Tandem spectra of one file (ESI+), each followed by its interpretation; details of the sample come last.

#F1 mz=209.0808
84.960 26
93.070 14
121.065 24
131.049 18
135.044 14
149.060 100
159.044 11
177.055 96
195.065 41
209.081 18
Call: Ion formula C11H13O4+; adduct and structure open. It comes off at 526 s.
Assigned peaks: 93.070 = C7H9+ | 121.065 = C8H9O+ | 131.049 = C9H7O+ | 135.044 = C8H7O2+ | 149.060 = C9H9O2+ | 159.044 = C10H7O2+ | 177.055 = C10H9O3+ | 195.065 = C10H11O4+ | 209.081 = C11H13O4+ precursor

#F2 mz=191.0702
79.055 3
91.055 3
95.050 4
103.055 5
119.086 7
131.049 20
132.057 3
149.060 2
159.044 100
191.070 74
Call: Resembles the [M+H-H2O]+ spectrum of Sinapyl alcohol (COc1cc(C=CCO)cc(OC)c1O, m/z 193.0859); the precursor differs by -H2. (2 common, 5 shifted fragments) Ion formula C11H11O3+. The link is tentative. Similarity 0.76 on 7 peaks. It comes off at 528 s.
Assigned peaks: 79.055 = C6H7+ | 91.055 = C7H7+ | 95.050 = C6H7O+ | 103.055 = C8H7+ | 119.086 = C9H11+ | 131.049 = C9H7O+ | 149.060 = C9H9O2+ | 159.044 = C10H7O2+ | 191.070 = C11H11O3+ precursor

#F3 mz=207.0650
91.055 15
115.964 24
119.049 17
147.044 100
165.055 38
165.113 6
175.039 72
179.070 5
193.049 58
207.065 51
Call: Ion formula C11H11O4+; adduct and structure open. It comes off at 528 s.
Assigned peaks: 91.055 = C7H7+ | 119.049 = C8H7O+ | 147.044 = C9H7O2+ | 165.055 = C9H9O3+ | 175.039 = C10H7O3+ | 179.070 = C10H11O3+ | 193.049 = C10H9O4+ | 207.065 = C11H11O4+ precursor

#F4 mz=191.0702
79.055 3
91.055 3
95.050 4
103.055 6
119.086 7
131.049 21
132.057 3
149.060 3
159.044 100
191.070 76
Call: Level 3: related to the [M+H-H2O]+ ion of Sinapyl alcohol, COc1cc(C=CCO)cc(OC)c1O, with -H2 (-2.0157 Da). 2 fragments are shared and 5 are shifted. Ion formula C11H11O3+. The scaffold is a hypothesis. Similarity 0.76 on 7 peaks. It comes off at 533 s.
Assigned peaks: 79.055 = C6H7+ | 91.055 = C7H7+ | 95.050 = C6H7O+ | 103.055 = C8H7+ | 119.086 = C9H11+ | 131.049 = C9H7O+ | 149.060 = C9H9O2+ | 159.044 = C10H7O2+ | 191.070 = C11H11O3+ precursor

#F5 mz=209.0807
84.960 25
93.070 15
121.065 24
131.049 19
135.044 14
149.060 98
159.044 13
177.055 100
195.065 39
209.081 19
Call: Ion formula C11H13O4+; adduct and structure open. It comes off at 533 s.
Assigned peaks: 93.070 = C7H9+ | 121.065 = C8H9O+ | 131.049 = C9H7O+ | 135.044 = C8H7O2+ | 149.060 = C9H9O2+ | 159.044 = C10H7O2+ | 177.055 = C10H9O3+ | 195.065 = C10H11O4+ | 209.081 = C11H13O4+ precursor

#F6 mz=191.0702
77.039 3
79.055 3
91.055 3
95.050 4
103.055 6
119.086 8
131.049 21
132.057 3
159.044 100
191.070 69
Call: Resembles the [M+H-H2O]+ spectrum of Sinapyl alcohol (COc1cc(C=CCO)cc(OC)c1O, m/z 193.0859); the precursor differs by -H2. 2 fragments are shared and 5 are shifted. Ion formula C11H11O3+. The scaffold is a hypothesis. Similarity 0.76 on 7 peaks. It comes off at 538 s.
Assigned peaks: 77.039 = C6H5+ | 79.055 = C6H7+ | 91.055 = C7H7+ | 95.050 = C6H7O+ | 103.055 = C8H7+ | 119.086 = C9H11+ | 131.049 = C9H7O+ | 159.044 = C10H7O2+ | 191.070 = C11H11O3+ precursor

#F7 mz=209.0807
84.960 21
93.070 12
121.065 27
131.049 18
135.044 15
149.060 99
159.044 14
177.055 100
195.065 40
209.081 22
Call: Ion formula C11H13O4+; adduct and structure open. It comes off at 538 s.
Assigned peaks: 93.070 = C7H9+ | 121.065 = C8H9O+ | 131.049 = C9H7O+ | 135.044 = C8H7O2+ | 149.060 = C9H9O2+ | 159.044 = C10H7O2+ | 177.055 = C10H9O3+ | 195.065 = C10H11O4+ | 209.081 = C11H13O4+ precursor

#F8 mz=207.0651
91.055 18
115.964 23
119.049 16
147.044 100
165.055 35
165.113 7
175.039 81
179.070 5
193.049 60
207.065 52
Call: Ion formula C11H11O4+; adduct and structure open. It comes off at 541 s.
Assigned peaks: 91.055 = C7H7+ | 119.049 = C8H7O+ | 147.044 = C9H7O2+ | 165.055 = C9H9O3+ | 175.039 = C10H7O3+ | 179.070 = C10H11O3+ | 193.049 = C10H9O4+ | 207.065 = C11H11O4+ precursor

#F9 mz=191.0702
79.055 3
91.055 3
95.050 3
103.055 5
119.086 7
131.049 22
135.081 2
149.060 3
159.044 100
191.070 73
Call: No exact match. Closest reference: Sinapyl alcohol, COc1cc(C=CCO)cc(OC)c1O ([M+H-H2O]+ 193.0859), shifted by -2.0157 (-H2). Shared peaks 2, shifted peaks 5. Ion formula C11H11O3+. The scaffold is a hypothesis. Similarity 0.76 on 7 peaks. It comes off at 543 s.
Assigned peaks: 79.055 = C6H7+ | 91.055 = C7H7+ | 95.050 = C6H7O+ | 103.055 = C8H7+ | 119.086 = C9H11+ | 131.049 = C9H7O+ | 135.081 = C9H11O+ | 149.060 = C9H9O2+ | 159.044 = C10H7O2+ | 191.070 = C11H11O3+ precursor

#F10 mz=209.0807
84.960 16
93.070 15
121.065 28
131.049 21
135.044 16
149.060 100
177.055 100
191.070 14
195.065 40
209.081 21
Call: Ion formula C11H13O4+; adduct and structure open. It comes off at 546 s.
Assigned peaks: 93.070 = C7H9+ | 121.065 = C8H9O+ | 131.049 = C9H7O+ | 135.044 = C8H7O2+ | 149.060 = C9H9O2+ | 177.055 = C10H9O3+ | 191.070 = C11H11O3+ | 195.065 = C10H11O4+ | 209.081 = C11H13O4+ precursor

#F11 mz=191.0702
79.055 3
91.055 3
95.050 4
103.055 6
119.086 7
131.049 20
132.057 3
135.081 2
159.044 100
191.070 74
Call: Ion formula C11H11O3+; adduct and structure open. It comes off at 548 s.
Assigned peaks: 95.050 = C6H7O+ | 103.055 = C8H7+ | 119.086 = C9H11+ | 131.049 = C9H7O+ | 159.044 = C10H7O2+ | 191.070 = C11H11O3+ precursor

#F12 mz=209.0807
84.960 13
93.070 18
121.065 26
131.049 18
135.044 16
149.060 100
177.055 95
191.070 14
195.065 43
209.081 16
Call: Ion formula C11H13O4+; adduct and structure open. It comes off at 551 s.
Assigned peaks: 93.070 = C7H9+ | 121.065 = C8H9O+ | 131.049 = C9H7O+ | 135.044 = C8H7O2+ | 149.060 = C9H9O2+ | 177.055 = C10H9O3+ | 191.070 = C11H11O3+ | 195.065 = C10H11O4+ | 209.081 = C11H13O4+ precursor

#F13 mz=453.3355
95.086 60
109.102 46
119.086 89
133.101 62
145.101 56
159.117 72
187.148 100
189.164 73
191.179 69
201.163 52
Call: Ion formula C30H45O3+; adduct and structure open. Likely class: Prenol lipids. It comes off at 551 s.
Assigned peaks: 95.086 = C7H11+ | 109.102 = C8H13+ | 119.086 = C9H11+ | 133.101 = C10H13+ | 145.101 = C11H13+ | 159.117 = C12H15+ | 187.148 = C14H19+ | 189.164 = C14H21+ | 191.179 = C14H23+ | 201.163 = C15H21+

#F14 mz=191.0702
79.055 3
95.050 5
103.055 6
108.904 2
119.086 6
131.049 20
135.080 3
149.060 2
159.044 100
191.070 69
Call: Level 3: related to the [M+H-H2O]+ ion of Sinapyl alcohol, COc1cc(C=CCO)cc(OC)c1O, with -H2 (-2.0157 Da). 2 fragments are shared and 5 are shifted. Ion formula C11H11O3+. The scaffold is a hypothesis. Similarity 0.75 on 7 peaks. It comes off at 554 s.
Assigned peaks: 79.055 = C6H7+ | 95.050 = C6H7O+ | 103.055 = C8H7+ | 119.086 = C9H11+ | 131.049 = C9H7O+ | 135.080 = C9H11O+ | 149.060 = C9H9O2+ | 159.044 = C10H7O2+ | 191.070 = C11H11O3+ precursor

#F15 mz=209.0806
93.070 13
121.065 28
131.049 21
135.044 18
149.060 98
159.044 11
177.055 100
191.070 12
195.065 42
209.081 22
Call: Ion formula C11H13O4+; adduct and structure open. It comes off at 556 s.
Assigned peaks: 93.070 = C7H9+ | 121.065 = C8H9O+ | 131.049 = C9H7O+ | 135.044 = C8H7O2+ | 149.060 = C9H9O2+ | 159.044 = C10H7O2+ | 177.055 = C10H9O3+ | 191.070 = C11H11O3+ | 195.065 = C10H11O4+ | 209.081 = C11H13O4+ precursor

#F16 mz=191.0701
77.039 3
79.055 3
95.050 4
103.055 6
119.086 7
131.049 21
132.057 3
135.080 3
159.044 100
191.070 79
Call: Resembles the [M+H-H2O]+ spectrum of Sinapyl alcohol (COc1cc(C=CCO)cc(OC)c1O, m/z 193.0859); the precursor differs by -H2. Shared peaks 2, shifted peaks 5. That gives C11H11O3+. The link is tentative. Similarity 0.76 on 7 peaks. It comes off at 559 s.
Assigned peaks: 77.039 = C6H5+ | 79.055 = C6H7+ | 95.050 = C6H7O+ | 103.055 = C8H7+ | 119.086 = C9H11+ | 131.049 = C9H7O+ | 135.080 = C9H11O+ | 159.044 = C10H7O2+ | 191.070 = C11H11O3+ precursor

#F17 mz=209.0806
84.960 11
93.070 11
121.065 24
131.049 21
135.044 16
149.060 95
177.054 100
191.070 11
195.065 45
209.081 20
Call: Ion formula C11H13O4+; adduct and structure open. It comes off at 562 s.
Assigned peaks: 93.070 = C7H9+ | 121.065 = C8H9O+ | 131.049 = C9H7O+ | 135.044 = C8H7O2+ | 149.060 = C9H9O2+ | 177.054 = C10H9O3+ | 191.070 = C11H11O3+ | 195.065 = C10H11O4+ | 209.081 = C11H13O4+ precursor

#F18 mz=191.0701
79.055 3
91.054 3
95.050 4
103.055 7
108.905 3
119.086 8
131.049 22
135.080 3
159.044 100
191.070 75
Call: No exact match. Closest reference: Sinapyl alcohol, COc1cc(C=CCO)cc(OC)c1O ([M+H-H2O]+ 193.0859), shifted by -2.0157 (-H2). 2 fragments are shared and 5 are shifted. That gives C11H11O3+. The formula is firmer than the structure. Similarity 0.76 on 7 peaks. It comes off at 564 s.
Assigned peaks: 79.055 = C6H7+ | 91.054 = C7H7+ | 95.050 = C6H7O+ | 103.055 = C8H7+ | 119.086 = C9H11+ | 131.049 = C9H7O+ | 135.080 = C9H11O+ | 159.044 = C10H7O2+ | 191.070 = C11H11O3+ precursor

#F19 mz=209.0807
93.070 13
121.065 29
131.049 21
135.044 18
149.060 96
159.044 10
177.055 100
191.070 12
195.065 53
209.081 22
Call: Ion formula C11H13O4+; adduct and structure open. It comes off at 567 s.
Assigned peaks: 93.070 = C7H9+ | 121.065 = C8H9O+ | 131.049 = C9H7O+ | 135.044 = C8H7O2+ | 149.060 = C9H9O2+ | 159.044 = C10H7O2+ | 177.055 = C10H9O3+ | 191.070 = C11H11O3+ | 195.065 = C10H11O4+ | 209.081 = C11H13O4+ precursor

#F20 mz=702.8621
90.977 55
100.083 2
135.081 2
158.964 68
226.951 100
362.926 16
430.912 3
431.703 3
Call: Unassigned. It comes off at 567 s.

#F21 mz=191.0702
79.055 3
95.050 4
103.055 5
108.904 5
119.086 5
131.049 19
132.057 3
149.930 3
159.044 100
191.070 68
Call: Ion formula C11H11O3+; adduct and structure open. It comes off at 569 s.
Assigned peaks: 103.055 = C8H7+ | 119.086 = C9H11+ | 131.049 = C9H7O+ | 159.044 = C10H7O2+ | 191.070 = C11H11O3+ precursor

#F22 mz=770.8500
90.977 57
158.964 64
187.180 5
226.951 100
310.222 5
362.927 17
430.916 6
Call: Not annotated. It comes off at 570 s.

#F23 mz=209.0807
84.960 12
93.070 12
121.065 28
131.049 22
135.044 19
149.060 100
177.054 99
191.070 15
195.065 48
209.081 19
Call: Ion formula C11H13O4+; adduct and structure open. It comes off at 572 s.
Assigned peaks: 93.070 = C7H9+ | 121.065 = C8H9O+ | 131.049 = C9H7O+ | 135.044 = C8H7O2+ | 149.060 = C9H9O2+ | 177.054 = C10H9O3+ | 191.070 = C11H11O3+ | 195.065 = C10H11O4+ | 209.081 = C11H13O4+ precursor

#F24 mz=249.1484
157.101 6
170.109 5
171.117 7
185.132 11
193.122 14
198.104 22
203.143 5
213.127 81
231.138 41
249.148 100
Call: Ion formula C15H21O3+; adduct and structure open. Likely class: Indanes. It comes off at 572 s.
Assigned peaks: 157.101 = C12H13+ | 171.117 = C13H15+ | 185.132 = C14H17+ | 193.122 = C12H17O2+ | 198.104 = C14H14O+• | 203.143 = C14H19O+ | 213.127 = C15H17O+ | 231.138 = C15H19O2+ | 249.148 = C15H21O3+ precursor

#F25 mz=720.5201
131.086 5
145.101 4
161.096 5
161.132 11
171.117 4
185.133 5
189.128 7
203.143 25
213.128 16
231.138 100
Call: Not annotated. It comes off at 573 s.

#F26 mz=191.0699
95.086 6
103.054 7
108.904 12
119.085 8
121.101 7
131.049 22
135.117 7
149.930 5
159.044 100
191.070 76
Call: Ion formula C11H11O3+; adduct and structure open. It comes off at 576 s.
Assigned peaks: 103.054 = C8H7+ | 119.085 = C9H11+ | 131.049 = C9H7O+ | 159.044 = C10H7O2+ | 191.070 = C11H11O3+ precursor

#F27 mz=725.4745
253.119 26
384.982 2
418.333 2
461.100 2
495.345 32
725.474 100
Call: Not annotated. It comes off at 576 s.

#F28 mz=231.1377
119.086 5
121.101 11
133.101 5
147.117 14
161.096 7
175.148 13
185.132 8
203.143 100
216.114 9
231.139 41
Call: Ion formula C15H19O2+; adduct and structure open. It comes off at 577 s.
Assigned peaks: 119.086 = C9H11+ | 121.101 = C9H13+ | 133.101 = C10H13+ | 147.117 = C11H15+ | 161.096 = C11H13O+ | 175.148 = C13H19+ | 185.132 = C14H17+ | 203.143 = C14H19O+ | 231.139 = C15H19O2+ precursor

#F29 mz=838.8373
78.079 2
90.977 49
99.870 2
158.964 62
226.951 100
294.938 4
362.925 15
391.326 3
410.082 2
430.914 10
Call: No confident match or formula. It comes off at 580 s.

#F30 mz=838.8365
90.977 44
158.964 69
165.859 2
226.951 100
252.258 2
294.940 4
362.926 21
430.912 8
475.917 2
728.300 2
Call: No confident match or formula. It comes off at 585 s.

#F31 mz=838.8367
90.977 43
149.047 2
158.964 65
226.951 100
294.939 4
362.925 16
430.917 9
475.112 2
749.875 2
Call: Unassigned. It comes off at 596 s.

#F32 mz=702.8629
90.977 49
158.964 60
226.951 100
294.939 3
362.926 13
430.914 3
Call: No annotation. It comes off at 600 s.

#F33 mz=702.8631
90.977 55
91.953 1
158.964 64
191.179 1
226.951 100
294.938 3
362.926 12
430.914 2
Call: Unassigned. It comes off at 605 s.

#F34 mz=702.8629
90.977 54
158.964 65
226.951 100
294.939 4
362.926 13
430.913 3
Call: No annotation. It comes off at 616 s.

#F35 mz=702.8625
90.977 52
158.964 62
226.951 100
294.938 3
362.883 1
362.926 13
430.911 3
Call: Not annotated. It comes off at 621 s.

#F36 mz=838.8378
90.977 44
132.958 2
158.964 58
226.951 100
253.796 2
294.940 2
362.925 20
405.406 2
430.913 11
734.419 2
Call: Not annotated. It comes off at 622 s.

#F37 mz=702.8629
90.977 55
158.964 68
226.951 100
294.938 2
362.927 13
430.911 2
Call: No confident match or formula. It comes off at 643 s.

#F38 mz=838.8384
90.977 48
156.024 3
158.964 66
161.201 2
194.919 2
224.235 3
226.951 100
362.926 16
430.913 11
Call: Not annotated. It comes off at 644 s.

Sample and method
Species: Stachytarpheta cayennensis
Instrument: Q Exactive
Preparation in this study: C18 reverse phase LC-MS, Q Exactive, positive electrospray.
Sample metadata: latitude and longitude as deposited: 21.62 N, 158.01 W; extract: methanol-water (4:1); material: plant; method: C18 reverse phase, positive mode, Q Exactive
Study: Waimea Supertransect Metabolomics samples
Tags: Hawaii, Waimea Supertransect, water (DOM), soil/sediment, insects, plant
